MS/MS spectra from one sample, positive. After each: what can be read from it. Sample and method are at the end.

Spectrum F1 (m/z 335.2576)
High (> 50 %) at m/z 281.2260 [C21H29+ (loss of 3 H2O)],299.2364 [C21H31O+ (loss of 2 H2O)].
Mid (15–50 %) at m/z 81.0701 [C6H9+],95.0856 [C7H11+],135.1168 [C10H15+],161.1326 [C12H17+],215.1796 [C16H23+],271.2418 [C20H31+ (loss of CH2O2 + H2O)].
Low (≤ 15 %) at m/z 83.0857,93.0699 [C7H9+],105.0699 [C8H9+],107.0856 [C8H11+],109.1012 [C8H13+],111.0805,119.0856 [C9H11+],121.1012 [C9H13+],133.1012 [C10H13+],145.1012 [C11H13+],147.1169 [C11H15+],149.1326 [C11H17+],159.1170 [C12H15+],163.1481 [C12H19+],173.1327 [C13H17+],175.1483 [C13H19+],187.1481 [C14H19+],189.1638 [C14H21+],199.1482,201.1638 [C15H21+],211.1483,213.1638,217.1590 [C15H21O+],225.1646,241.1954 [C18H25+ (loss of C3H10O3)],243.1744,300.2395,317.2469 [C21H33O2+ (loss of H2O)].
Which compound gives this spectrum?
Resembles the [M+H-H2O]+ spectrum of aphidicolin (CC1(CO)C(O)CCC2(C)C1CCC1CC3CC12CCC3(O)CO, m/z 321.2424); the precursor differs by +CH2. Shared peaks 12, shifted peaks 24. Ion formula C21H35O3+. Likely change: one more CH2 (methylated form or homolog). The formula is firmer than the structure. Elutes at 4.0 min.

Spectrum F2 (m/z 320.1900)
High (> 50 %) at m/z 163.1483 [C12H19+],181.1588 [C12H21O+].
Mid (15–50 %) at m/z 69.0702 [C5H9+],81.0701 [C6H9+],83.0857 [C6H11+],93.0700 [C7H9+],95.0857 [C7H11+],97.1013 [C7H13+],107.0855 [C8H11+],109.1012 [C8H13+],111.0805 [C7H11O+],121.1013 [C9H13+],133.1012 [C10H13+],135.1169 [C10H15+],169.1224 [C10H17O2+],171.1203 [C10H19S+],199.1691 [C12H23O2+],303.1621 [C15H27O4S+ (loss of NH3)],320.1884 [precursor].
Low (≤ 15 %) at m/z 55.0547 [C4H7+],57.0704 [C4H9+],67.0546 [C5H7+],71.0858 [C5H11+],77.0058 [C2H5OS+],79.0016,85.0651 [C5H9O+],85.1015 [C6H13+],94.0321 [C2H8NOS+],96.0279,97.0650 [C6H9O+],105.0702 [C8H9+],123.1169 [C9H15+],125.0960 [C8H13O+],151.1120 [C10H15O+],202.0988,301.2434.
Annotation?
Likely formula C15H29NO4S ([M+H]+, ion C15H30NO4S+). Class: Carboxylic acids and derivatives. Estimated probability 0.96. Elutes at 4.0 min.
Chance of each structure for C15H29NO4S [M+H]+: CCCCCCCCCC(CC(=O)O)SCC(N)C(=O)O (in silico) (0.18) | none of these (0.82)

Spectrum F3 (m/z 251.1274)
High (> 50 %) at m/z 209.1174 [C12H17O3+ (loss of C2H2O)].
Mid (15–50 %) at m/z 205.1588.
Low (≤ 15 %) at m/z 59.0497 [C3H7O+],67.0546 [C5H7+],69.0702 [C5H9+],79.0542 [C6H7+],81.0701 [C6H9+],91.0545 [C7H7+],93.0699 [C7H9+],95.0857 [C7H11+],105.0701 [C8H9+],107.0856 [C8H11+],109.1014 [C8H13+],117.0699 [C9H9+],119.0856 [C9H11+],121.1013 [C9H13+],123.1167 [C9H15+],131.0859 [C10H11+],133.1012 [C10H13+],135.0804 [C9H11O+],135.1169 [C10H15+],139.0392 [C7H7O3+],145.1010 [C11H13+],147.1170 [C11H15+],149.0600 [C9H9O2+],149.0969 [C10H13O+],149.1326 [C11H17+],153.0547 [C8H9O3+ (loss of C6H10O)],163.1118 [C11H15O+ (loss of C3H4O3)],177.1274 [C12H17O+ (loss of C2H2O3)],191.1065 [C12H15O2+ (loss of C2H4O2)],205.1219 [C13H17O2+ (loss of CH2O2)],215.1799,233.1172 [C14H17O3+ (loss of H2O)],233.1539,251.1251 [precursor].
Best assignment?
Likely formula C14H18O4 ([M+H]+, ion C14H19O4+). Estimated probability 0.79. Elutes at 4.0 min.

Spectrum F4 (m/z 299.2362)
High (> 50 %) at m/z 281.2260 [C21H29+ (loss of H2O)],299.2365 [precursor].
Mid (15–50 %) at m/z 95.0856 [C7H11+],111.0805 [C7H11O+],135.1168 [C10H15+],147.1169 [C11H15+].
Low (≤ 15 %) at m/z 81.0701 [C6H9+],93.0699 [C7H9+],99.0805 [C6H11O+],105.0699 [C8H9+],107.0856 [C8H11+],109.1013 [C8H13+],119.0856 [C9H11+],121.1012 [C9H13+],133.1013 [C10H13+],145.1012 [C11H13+],149.1326 [C11H17+],159.1169 [C12H15+],161.1327 [C12H17+],163.1119 [C11H15O+],171.1170 [C13H15+],173.1326 [C13H17+],175.1483 [C13H19+],185.1326 [C14H17+],187.1483 [C14H19+],189.1275 [C13H17O+],199.1481 [C15H19+],201.1638 [C15H21+ (loss of C6H10O)],203.1432 [C14H19O+ (loss of C7H12)],211.1483 [C16H19+ (loss of C5H12O)],213.1641 [C16H21+ (loss of C5H10O)],217.1588 [C15H21O+ (loss of C6H10)],241.1951 [C18H25+ (loss of C3H6O)],255.2106 [C19H27+ (loss of C2H4O)],257.2263 [C19H29+ (loss of C2H2O)],282.2293.
Which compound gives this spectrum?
Composition C21H31O+; not identified further. Estimated probability 1.00. Possibly an in-source product of F1. Elutes at 4.0 min.

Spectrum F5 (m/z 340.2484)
High (> 50 %) at m/z 85.0286 [C4H5O2+],340.2486 [precursor].
Low (≤ 15 %) at m/z 57.0704,60.0813 [C3H10N+],67.0547,69.0703,79.0545,81.0701 [C6H9+],86.0319,91.0542,93.0699,95.0491,95.0856 [C7H11+],103.0391,105.0700,107.0855,109.1014,119.0856,121.1013,131.0859,133.1013,135.1169,137.1326,144.1021,145.1015,151.1119,151.1480,157.0500,161.1328 [C12H17+],163.1120,179.1432 [C12H19O+],281.1747 [C16H25O4+ (loss of C3H9N)],281.2231,299.2368.
Which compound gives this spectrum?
Fragments are those of a acylcarnitine. Mass fits CAR 12:2, C19H33NO4, as [M+H]+. Elutes at 4.0 min.

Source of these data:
Species: Homo sapiens
Instrument: Q Exactive
Preparation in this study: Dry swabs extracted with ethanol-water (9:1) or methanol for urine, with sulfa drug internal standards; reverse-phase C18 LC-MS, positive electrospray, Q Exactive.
Extract: methanol
Method: C18 positive ESI, Q Exactive
Material: urine
Clinical group: healthy
Project: Amerindians UrbanizationGradient
Keywords: feces, urine, skin, urban
